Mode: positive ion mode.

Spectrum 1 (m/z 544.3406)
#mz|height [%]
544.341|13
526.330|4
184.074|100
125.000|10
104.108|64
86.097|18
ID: Fragments are those of a lysophosphatidylcholine. Mass fits LPC 20:4, C28H50NO7P, as [M+H]+. Observed at 336 s.
Peaks: 86.097 C5H12N+; 104.108 C5H14NO+; 125.000 C2H6O4P+; 184.074 C5H15NO4P+; 544.341 precursor

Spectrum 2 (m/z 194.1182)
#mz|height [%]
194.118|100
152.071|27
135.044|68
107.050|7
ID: Likely formula C11H15NO2 ([M+H]+, ion C11H16NO2+). Observed at 155 s.
Peaks: 107.050 C7H7O+ loss of C4H9NO; 135.044 C8H7O2+ loss of C3H9N; 152.071 C8H10NO2+ loss of C3H6; 194.118 precursor
Ranked candidates: isoproterenol, CC(C)NCC(O)c1ccc(O)c(O)c1 as [M+H-H2O]+ 11%; N-propan-2-yl-5-[(E)-prop-1-enyl]furan-2-carboxamide, CC=Cc1ccc(C(=O)NC(C)C)o1 as [M+H]+ 3%; other 86%

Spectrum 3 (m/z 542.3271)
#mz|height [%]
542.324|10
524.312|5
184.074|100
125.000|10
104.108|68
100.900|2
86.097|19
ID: Fragments are those of a lysophosphatidylcholine. Mass fits LPC 20:5, C28H48NO7P, as [M+H]+. Observed at 318 s.
Peaks: 86.097 C5H12N+; 104.108 C5H14NO+; 125.000 C2H6O4P+; 184.074 C5H15NO4P+; 542.324 precursor

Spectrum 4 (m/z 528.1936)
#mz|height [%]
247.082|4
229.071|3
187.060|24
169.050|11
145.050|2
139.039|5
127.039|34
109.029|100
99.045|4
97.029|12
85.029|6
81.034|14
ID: Likely formula C20H30O15 ([M+NH4]+, ion C20H34NO15+). Observed at 188 s.
Peaks: 81.034 C5H5O+; 85.029 C4H5O2+; 97.029 C5H5O2+; 109.029 C6H5O2+; 127.039 C6H7O3+; 139.039 C7H7O3+; 169.050 C8H9O4+; 187.060 C8H11O5+

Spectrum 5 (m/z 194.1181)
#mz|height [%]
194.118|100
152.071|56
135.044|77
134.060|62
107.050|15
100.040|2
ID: Likely formula C11H15NO2 ([M+H]+, ion C11H16NO2+). Observed at 166 s.
Peaks: 107.050 C7H7O+ loss of C4H9NO; 134.060 C8H8NO+ loss of C3H8O; 135.044 C8H7O2+ loss of C3H9N; 152.071 C8H10NO2+ loss of C3H6; 194.118 precursor

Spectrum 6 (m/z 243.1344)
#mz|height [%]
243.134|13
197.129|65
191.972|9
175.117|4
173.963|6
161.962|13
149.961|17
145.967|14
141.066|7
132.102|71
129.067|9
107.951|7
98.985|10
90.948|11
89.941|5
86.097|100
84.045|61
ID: Ion formula C11H19N2O4+; adduct and structure open. Observed at 70 s.
Peaks: 84.045 C4H6NO+ loss of C7H13NO3; 86.097 C5H12N+ loss of C6H7NO4; 129.067 C5H9N2O2+ loss of C6H10O2; 132.102 C6H14NO2+ loss of C5H5NO2; 141.066 C6H9N2O2+ loss of C5H10O2; 197.129 C10H17N2O2+ loss of CH2O2; 243.134 precursor
Ranked candidates for C11H18N2O4 [M+H]+: Pyroglutamylleucine, CC(C)CC(NC(=O)C1CCC(=O)N1)C(=O)O 22%; CC(C)CC1NC(=O)C(CCC(=O)O)NC1=O 6%; PyroglutamylIsoleucine, CCC(C)C(NC(=O)C1CCC(=O)N1)C(=O)O 3%; other 69%

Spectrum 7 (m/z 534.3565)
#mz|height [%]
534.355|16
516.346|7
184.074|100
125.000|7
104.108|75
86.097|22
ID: lysophosphatidylcholine; LPC 19:2; C27H52NO7P; [M+H]+. Observed at 349 s.
Peaks: 86.097 C5H12N+; 104.108 C5H14NO+; 125.000 C2H6O4P+; 184.074 C5H15NO4P+; 516.346 C27H51NO6P+ loss of H2O; 534.355 precursor

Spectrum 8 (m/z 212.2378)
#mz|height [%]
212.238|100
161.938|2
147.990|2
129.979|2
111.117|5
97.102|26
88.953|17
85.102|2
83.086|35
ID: Ion formula C14H30N+; adduct and structure open. Observed at 270 s.
Peaks: 83.086 C6H11+ loss of C8H19N; 85.102 C6H13+ loss of C8H17N; 97.102 C7H13+ loss of C7H17N; 111.117 C8H15+ loss of C6H15N; 212.238 precursor

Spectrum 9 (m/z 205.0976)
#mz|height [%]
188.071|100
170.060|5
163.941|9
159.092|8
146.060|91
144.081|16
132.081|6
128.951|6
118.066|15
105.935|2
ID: [M+H]+, C11H12N2O2, NC(Cc1c[nH]c2ccccc12)C(=O)O, Tryptophan [level 2] Alternative with the same formula: O=C(O)CNCc1c[nH]c2ccccc12. Observed at 117 s.
Peaks: 118.066 C8H8N+ loss of C3H5NO2; 132.081 C9H10N+ loss of C2H3NO2; 144.081 C10H10N+ loss of CH3NO2; 146.060 C9H8NO+ loss of C2H5NO; 159.092 C10H11N2+ loss of CH2O2; 170.060 C11H8NO+ loss of H2O + NH3; 188.071 C11H10NO2+ loss of NH3

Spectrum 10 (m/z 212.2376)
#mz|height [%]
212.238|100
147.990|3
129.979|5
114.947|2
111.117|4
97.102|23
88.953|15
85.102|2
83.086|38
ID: Ion formula C14H30N+; adduct and structure open. Observed at 281 s.
Peaks: 83.086 C6H11+ loss of C8H19N; 85.102 C6H13+ loss of C8H17N; 97.102 C7H13+ loss of C7H17N; 111.117 C8H15+ loss of C6H15N; 212.238 precursor

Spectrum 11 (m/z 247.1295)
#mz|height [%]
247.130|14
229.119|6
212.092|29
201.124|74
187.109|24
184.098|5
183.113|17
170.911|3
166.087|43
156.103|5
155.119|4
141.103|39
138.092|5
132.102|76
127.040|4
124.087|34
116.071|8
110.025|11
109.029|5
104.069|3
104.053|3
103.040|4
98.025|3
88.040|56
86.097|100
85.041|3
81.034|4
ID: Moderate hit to aspartylleucine, CC(C)CC(NC(=O)C(N)CC(=O)O)C(=O)O; C10H18N2O5 as [M+H]+. The formula is firmer than the structure. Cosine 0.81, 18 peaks. Observed at 77 s.
Peaks: 85.041 C3H5N2O+ loss of C7H14O4; 86.097 C5H12N+ loss of C5H7NO5; 88.040 C3H6NO2+ loss of C7H13NO3; 98.025 C4H4NO2+ loss of C6H15NO3; 110.025 C5H4NO2+ loss of C5H15NO3; 116.071 C5H10NO2+ loss of C5H9NO3; 132.102 C6H14NO2+ loss of C4H5NO3; 141.103 C7H13N2O+ loss of C3H6O4; 155.119 C8H15N2O+ loss of C2H4O4; 156.103 C8H14NO2+ loss of C2H5NO3; 166.087 C9H12NO2+ loss of CH7NO3; 183.113 C9H15N2O2+ loss of CH2O2 + H2O; 184.098 C9H14NO3+ loss of CH5NO2; 187.109 C8H15N2O3+ loss of C2H4O2; 201.124 C9H17N2O3+ loss of CH2O2; 212.092 C10H14NO4+ loss of H2O + NH3; 229.119 C10H17N2O4+ loss of H2O; 247.130 precursor

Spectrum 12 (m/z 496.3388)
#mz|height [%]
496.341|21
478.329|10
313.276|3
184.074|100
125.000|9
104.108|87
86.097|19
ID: lysophosphatidylcholine; LPC 16:0; C24H50NO7P; [M+H]+. Observed at 350 s.
Peaks: 86.097 C5H12N+; 104.108 C5H14NO+; 125.000 C2H6O4P+; 184.074 C5H15NO4P+; 496.341 precursor

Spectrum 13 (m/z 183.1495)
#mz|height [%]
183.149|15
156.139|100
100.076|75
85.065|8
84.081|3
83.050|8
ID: Likely formula C10H18N2O ([M+H]+, ion C10H19N2O+). Observed at 240 s.
Peaks: 83.050 C5H7O+ loss of C5H12N2; 85.065 C5H9O+ loss of C5H10N2; 100.076 C5H10NO+ loss of C5H9N; 156.139 C9H18NO+ loss of HCN; 183.149 precursor

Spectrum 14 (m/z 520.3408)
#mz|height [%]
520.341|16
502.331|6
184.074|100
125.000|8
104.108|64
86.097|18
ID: LPC 18:2, C26H50NO7P, [M+H]+; lysophosphatidylcholine by its class-specific fragments. Observed at 335 s.
Peaks: 86.097 C5H12N+; 104.108 C5H14NO+; 125.000 C2H6O4P+; 184.074 C5H15NO4P+; 502.331 C26H49NO6P+ loss of H2O; 520.341 precursor

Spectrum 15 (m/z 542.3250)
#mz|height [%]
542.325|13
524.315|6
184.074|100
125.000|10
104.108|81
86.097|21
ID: LPC 20:5, C28H48NO7P, [M+H]+; lysophosphatidylcholine by its class-specific fragments. Double-bond position and branching are not determined. Observed at 314 s.
Peaks: 86.097 C5H12N+; 104.108 C5H14NO+; 125.000 C2H6O4P+; 184.074 C5H15NO4P+; 524.315 C28H47NO6P+ loss of H2O; 542.325 precursor

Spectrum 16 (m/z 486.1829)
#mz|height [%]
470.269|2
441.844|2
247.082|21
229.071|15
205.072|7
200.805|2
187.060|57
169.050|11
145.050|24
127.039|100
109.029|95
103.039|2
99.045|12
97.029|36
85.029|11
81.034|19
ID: Likely formula C18H28O14 ([M+NH4]+, ion C18H32NO14+). Observed at 150 s.
Peaks: 81.034 C5H5O+; 85.029 C4H5O2+; 97.029 C5H5O2+; 99.045 C5H7O2+; 109.029 C6H5O2+; 127.039 C6H7O3+; 145.050 C6H9O4+; 169.050 C8H9O4+; 187.060 C8H11O5+; 205.072 C8H13O6+; 247.082 C10H15O7+
Ranked candidates for C18H28O14 [M+NH4]+: CC(=O)OCC1OC(OC2(COC(C)=O)OC(CO)C(O)C2O)C(O)C(OC(C)=O)C1O 6%; CC(=O)OCC1OC(CO)(OC2OC(CO)C(O)C(OC(C)=O)C2O)C(O)C1OC(C)=O 5%; CC(=O)OCC1OC(OC2(CO)OC(COC(C)=O)C(OC(C)=O)C2O)C(O)C(O)C1O 4%; other 85%

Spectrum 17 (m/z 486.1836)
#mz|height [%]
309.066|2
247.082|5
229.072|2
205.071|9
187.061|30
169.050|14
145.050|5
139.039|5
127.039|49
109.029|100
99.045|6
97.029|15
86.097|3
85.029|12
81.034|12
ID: Likely formula C18H28O14 ([M+NH4]+, ion C18H32NO14+). Observed at 156 s.
Peaks: 81.034 C5H5O+; 85.029 C4H5O2+; 97.029 C5H5O2+; 99.045 C5H7O2+; 109.029 C6H5O2+; 127.039 C6H7O3+; 139.039 C7H7O3+; 145.050 C6H9O4+; 169.050 C8H9O4+; 187.061 C8H11O5+; 205.071 C8H13O6+; 247.082 C10H15O7+
Ranked candidates for C18H28O14 [M+NH4]+: CC(=O)OCC1OC(OC2(COC(C)=O)OC(CO)C(O)C2O)C(O)C(OC(C)=O)C1O 6%; CC(=O)OCC1OC(CO)(OC2OC(CO)C(O)C(OC(C)=O)C2O)C(O)C1OC(C)=O 5%; CC(=O)OCC1OC(OC2(CO)OC(COC(C)=O)C(OC(C)=O)C2O)C(O)C(O)C1O 4%; other 85%

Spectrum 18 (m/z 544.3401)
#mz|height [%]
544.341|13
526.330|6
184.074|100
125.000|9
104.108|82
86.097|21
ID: Level 3: LPC 20:4 | C28H50NO7P | [M+H]+. The chain is known only by its carbons and double bonds. Observed at 331 s.
Peaks: 86.097 C5H12N+; 104.108 C5H14NO+; 125.000 C2H6O4P+; 184.074 C5H15NO4P+; 544.341 precursor

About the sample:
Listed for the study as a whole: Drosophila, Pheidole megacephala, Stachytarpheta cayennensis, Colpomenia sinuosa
Instrument: Q Exactive
Latitude and longitude as deposited: 21.62 N, 158.02 W
Extract: methanol-water (4:1)
Material: insect
Method: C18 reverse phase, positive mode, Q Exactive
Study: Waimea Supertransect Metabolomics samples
